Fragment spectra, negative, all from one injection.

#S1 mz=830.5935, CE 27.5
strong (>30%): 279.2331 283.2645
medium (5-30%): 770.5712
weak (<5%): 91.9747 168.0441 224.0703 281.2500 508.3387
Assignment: Level 3: PC 18:0_18:2 | C44H84NO8P | [M+HCOO]-. Elutes at 11.4 min.
Peaks: 770.5712 = C43H81NO8P-; 283.2645 = C18H35O2-; 279.2331 = C18H31O2-

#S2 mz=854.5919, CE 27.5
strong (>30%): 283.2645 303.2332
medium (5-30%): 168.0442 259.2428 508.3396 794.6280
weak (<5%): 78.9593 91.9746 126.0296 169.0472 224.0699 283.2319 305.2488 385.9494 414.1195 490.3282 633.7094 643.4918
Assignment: Lipid PC 38:4 (C46H84NO8P, [M+HCOO]-); chains and positions are not fixed. (p = 0.93). Elutes at 11.4 min.
Peaks: 508.3396 = C25H51NO7P-; 303.2332 = C20H31O2-; 283.2645 = C18H35O2-; 259.2428 = C19H31-; 168.0442 = C4H11NO4P-

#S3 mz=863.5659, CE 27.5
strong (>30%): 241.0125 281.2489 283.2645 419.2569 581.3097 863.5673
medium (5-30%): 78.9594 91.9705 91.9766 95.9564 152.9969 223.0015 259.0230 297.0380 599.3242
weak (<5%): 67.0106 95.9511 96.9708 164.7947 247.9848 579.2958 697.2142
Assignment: Head-group and chain ions give phosphatidylinositol: PI 18:0_18:1, C45H85O13P, [M-H]-. Elutes at 11.4 min.
Peaks: 863.5673 = C45H84O13P- precursor; 599.3242 = C27H52O12P-; 581.3097 = C27H50O11P-; 579.2958 = C27H48O11P-; 419.2569 = C21H40O6P-; 297.0380 = C9H14O9P-; 283.2645 = C18H35O2-; 281.2489 = C18H33O2-; 259.0230 = C6H12O9P-; 241.0125 = C6H10O8P-; 223.0015 = C6H8O7P-; 152.9969 = C3H6O5P-; 78.9594 = O3P-

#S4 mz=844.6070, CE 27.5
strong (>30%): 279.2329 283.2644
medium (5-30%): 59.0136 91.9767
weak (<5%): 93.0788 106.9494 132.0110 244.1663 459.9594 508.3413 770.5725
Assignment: PC 18:0_18:2, C44H84NO8P, [M+CH3COO]-; phosphatidylcholine by its class-specific fragments. Elutes at 11.4 min.
Peaks: 508.3413 = C25H51NO7P-; 283.2644 = C18H35O2-; 279.2329 = C18H31O2-; 59.0136 = C2H3O2-

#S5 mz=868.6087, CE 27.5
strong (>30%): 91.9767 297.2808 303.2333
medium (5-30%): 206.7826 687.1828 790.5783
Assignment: C48H87NO10P-; most likely C47H86NO8P as [M+HCOO]-. No structure assigned. Likely class: Glycerophospholipids. (p = 0.95). Elutes at 11.6 min.
Peaks: 790.5783 = C46H81NO7P-; 303.2333 = C20H31O2-; 297.2808 = C19H37O2-

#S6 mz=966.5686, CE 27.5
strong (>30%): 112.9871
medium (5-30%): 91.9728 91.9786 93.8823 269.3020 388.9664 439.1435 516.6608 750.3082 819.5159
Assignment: Unassigned. Elutes at 11.7 min.

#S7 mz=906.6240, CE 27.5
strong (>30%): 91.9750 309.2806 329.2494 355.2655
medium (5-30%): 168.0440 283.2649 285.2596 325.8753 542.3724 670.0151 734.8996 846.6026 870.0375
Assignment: [M+HCOO]- of PC 42:6, C50H88NO8P (rule-based lipid annotation). Elutes at 11.7 min.
Peaks: 846.6026 = C49H85NO8P-; 329.2494 = C22H33O2-; 309.2806 = C20H37O2-; 285.2596 = C21H33-; 283.2649 = C18H35O2-; 168.0440 = C4H11NO4P-

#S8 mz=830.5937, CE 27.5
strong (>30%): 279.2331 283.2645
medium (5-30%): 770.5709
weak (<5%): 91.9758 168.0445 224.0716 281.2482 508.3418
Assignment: Lipid: PC 18:0_18:2 (C44H84NO8P, [M+HCOO]-). Elutes at 11.8 min.
Peaks: 770.5709 = C43H81NO8P-; 283.2645 = C18H35O2-; 279.2331 = C18H31O2-

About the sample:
Mass spectrometer: Thermo Q Exactive Orbitrap
Sample: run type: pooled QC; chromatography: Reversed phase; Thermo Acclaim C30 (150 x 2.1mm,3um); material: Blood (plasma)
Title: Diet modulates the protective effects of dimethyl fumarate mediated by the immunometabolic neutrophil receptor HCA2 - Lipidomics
